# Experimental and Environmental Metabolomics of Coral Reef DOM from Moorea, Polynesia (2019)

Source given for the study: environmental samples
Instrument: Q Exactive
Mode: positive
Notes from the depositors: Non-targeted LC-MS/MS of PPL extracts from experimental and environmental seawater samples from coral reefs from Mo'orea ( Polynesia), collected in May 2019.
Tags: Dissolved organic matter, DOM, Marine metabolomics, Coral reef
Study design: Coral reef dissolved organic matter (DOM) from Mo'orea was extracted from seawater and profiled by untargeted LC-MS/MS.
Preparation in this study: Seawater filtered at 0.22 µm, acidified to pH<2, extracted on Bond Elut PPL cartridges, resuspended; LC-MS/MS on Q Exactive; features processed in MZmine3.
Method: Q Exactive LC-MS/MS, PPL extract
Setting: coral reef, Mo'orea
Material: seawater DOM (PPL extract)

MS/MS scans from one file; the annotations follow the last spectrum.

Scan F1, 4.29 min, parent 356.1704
[87.0441, 0.50] C4H7O2+ | [89.0597, 0.38] C4H9O2+ | [99.0441, 0.80] C5H7O2+ | [103.0390, 0.56] C4H7O3+ | [117.0546, 0.70] C5H9O3+ | [133.0860, 0.22] C6H13O3+ | [229.1223, 0.28] C15H17O2+ | [257.1173, 0.31] C16H17O3+ (loss of CH9NO4) | [275.0919, 0.24] C15H15O5+ (loss of C2H11NO2) | [275.1279, 0.49] C16H19O4+ (loss of CH7NO3) | [285.1122, 0.20] C17H17O4+ (loss of H9NO3) | [293.1027, 0.22] C15H17O6+ (loss of C2H9NO) | [293.1389, 0.30] C16H21O5+ (loss of CH5NO2) | [303.0867, 0.20] | [303.1230, 0.59] C17H19O5+ (loss of 2 H2O + NH3) | [303.1589, 0.22] | [321.0968, 0.40] | [321.1336, 1.00] C17H21O6+ (loss of H2O + NH3) | [321.1694, 0.20] | [339.1070, 0.34] | [339.1446, 0.70] C17H23O7+ (loss of NH3) | [356.1748, 0.20] C17H26NO7+ precursor.
Scan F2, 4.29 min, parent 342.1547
[87.0442, 0.20] C4H7O2+ | [89.0598, 0.29] C4H9O2+ | [99.0441, 0.27] C5H7O2+ | [103.0390, 1.00] C4H7O3+ | [117.0546, 0.48] C5H9O3+ | [133.0860, 0.24] C6H13O3+ | [215.1069, 0.13] C14H15O2+ | [217.1223, 0.10] C14H17O2+ | [219.1017, 0.07] C13H15O3+ | [233.1172, 0.13] C14H17O3+ | [235.1333, 0.08] C14H19O3+ | [243.1016, 0.12] C15H15O3+ (loss of CH9NO4) | [243.1382, 0.09] | [247.0965, 0.08] C14H15O4+ (loss of C2H9NO3) | [261.1122, 0.25] C15H17O4+ (loss of CH7NO3) | [279.1225, 0.24] C15H19O5+ (loss of CH5NO2) | [289.1070, 0.20] C16H17O5+ (loss of 2 H2O + NH3) | [289.1434, 0.14] | [307.1176, 0.46] C16H19O6+ (loss of H2O + NH3) | [307.1541, 0.14] | [324.1455, 0.11] | [325.1280, 0.39] C16H21O7+ (loss of NH3).
Scan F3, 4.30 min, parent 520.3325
[87.0442, 0.10] C4H7O2+ | [89.0598, 1.00] C4H9O2+ (piece *CCOCCO) | [131.0703, 0.03] C6H11O3+ | [133.0859, 0.67] C6H13O3+ (piece *CCOCCOCCO) | [177.1121, 0.16] C8H17O4+ (piece *CCOCCOCCOCCO) | [221.1384, 0.03] C10H21O5+ (piece *CCOCCOCCOCCOCCO) | [503.3064, 0.08] C22H47O12+ (loss of NH3).
Scan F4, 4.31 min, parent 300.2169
[81.0701, 0.10] C6H9+ | [84.0810, 0.06] C5H10N+ | [95.0856, 0.02] C7H11+ | [123.1169, 0.29] C9H15+ | [140.1434, 0.11] C9H18N+ | [143.0704, 0.02] C7H11O3+ | [161.0813, 0.01] C7H13O4+ | [173.0959, 0.01] | [177.0910, 0.01] | [191.1069, 0.01] | [201.0912, 0.01] | [205.0863, 0.01] | [219.1019, 0.03] | [237.1122, 0.03] | [247.0970, 0.02] | [247.1337, 0.02] | [265.1080, 0.06] | [265.1441, 0.03] | [282.1366, 0.01] | [283.1187, 0.05] | [283.1544, 0.01] | [300.2180, 1.00] C16H30NO4+ precursor.
Scan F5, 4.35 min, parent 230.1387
[97.0648, 0.25] C6H9O+ | [99.0441, 0.50] C5H7O2+ | [107.0855, 0.04] C8H11+ | [121.1012, 0.02] | [135.0804, 0.07] C9H11O+ (loss of C2H9NO3) | [149.0962, 0.18] C10H13O+ (loss of CH7NO3) | [153.0911, 0.06] C9H13O2+ (loss of C2H7NO2) | [155.0703, 0.05] C8H11O3+ (loss of C3H9NO) | [167.1067, 0.02] | [174.1685, 0.03] | [177.0910, 0.30] C11H13O2+ (loss of 2 H2O + NH3) | [195.1016, 1.00] C11H15O3+ (loss of H2O + NH3) | [213.1122, 0.50] C11H17O4+ (loss of NH3) | [230.1387, 0.09] C11H20NO4+ precursor.
Scan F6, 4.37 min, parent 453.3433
[96.0807, 0.13] C6H10N+ | [113.1073, 0.08] C6H13N2+ | [114.0913, 0.36] C6H12NO+ | [208.1811, 0.03] | [209.1648, 0.44] C12H21N2O+ | [226.1913, 0.12] C12H24N3O+ | [227.1754, 0.06] C12H23N2O2+ | [228.1595, 0.11] C12H22NO3+ | [321.2646, 0.03] | [322.2489, 0.39] C18H32N3O2+ | [339.2754, 0.04] C18H35N4O2+ | [340.2596, 0.06] C18H34N3O3+ | [435.3329, 0.71] C24H43N4O3+ (loss of H2O) | [453.3434, 1.00] C24H45N4O4+ precursor.
Scan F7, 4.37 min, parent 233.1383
[85.0285, 0.04] | [85.0649, 0.04] C5H9O+ | [93.0699, 0.04] C7H9+ | [95.0855, 0.07] C7H11+ | [99.0441, 0.06] C5H7O2+ | [101.0597, 0.05] C5H9O2+ | [105.0699, 0.04] C8H9+ | [109.0648, 0.06] C7H9O+ | [109.1012, 0.06] C8H13+ | [111.0441, 0.06] C6H7O2+ | [113.0597, 0.05] C6H9O2+ | [115.0390, 0.10] C5H7O3+ | [119.0856, 0.10] C9H11+ | [123.0804, 0.96] C8H11O+ | [137.0961, 0.42] C9H13O+ (loss of C2H8O4) | [147.0804, 0.07] C10H11O+ (loss of CH10O4) | [155.1066, 0.12] C9H15O2+ (loss of C2H6O3) | [165.0910, 1.00] C10H13O2+ (loss of CH8O3) | [183.1016, 0.19] C10H15O3+ (loss of CH6O2) | [197.1172, 0.15] C11H17O3+ (loss of 2 H2O) | [201.1122, 0.08] C10H17O4+ (loss of CH4O) | [215.1268, 0.04].
Scan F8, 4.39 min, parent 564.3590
[87.0442, 0.12] C4H7O2+ | [89.0598, 1.00] C4H9O2+ (piece *CCOCCO) | [99.0441, 0.02] | [131.0703, 0.04] C6H11O3+ | [133.0859, 0.65] C6H13O3+ (piece *CCOCCOCCO) | [177.1122, 0.16] C8H17O4+ (piece *CCOCCOCCOCCO) | [221.1385, 0.03] C10H21O5+ (piece *CCOCCOCCOCCOCCO) | [547.3323, 0.06] C24H51O13+ (loss of NH3).

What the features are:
F1 (356.1704): Composition C17H26NO7+; not identified further.
F2 (342.1547): Composition C16H24NO7+; not identified further.
F3 (520.3325): [M+NH4]+ of undecaethylene glycol (C22H46O12); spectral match. OCCOCCOCCOCCOCCOCCOCCOCCOCCOCCOCCO
F4 (300.2169): Ion C16H30NO4+, likely [M+H]+ of C16H29NO4; structure open.
F5 (230.1387): Composition C11H20NO4+; not identified further.
F6 (453.3433): Composition C24H45N4O4+; not identified further. Likely class: Lactams.
F7 (233.1383): Ion C11H21O5+, likely [M+H]+ of C11H20O5; structure open.
F8 (564.3590): C24H50O13, seen as [M+NH4]+. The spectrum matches dodecaethylene glycol, OCCOCCOCCOCCOCCOCCOCCOCCOCCOCCOCCOCCO (MSI level 2).
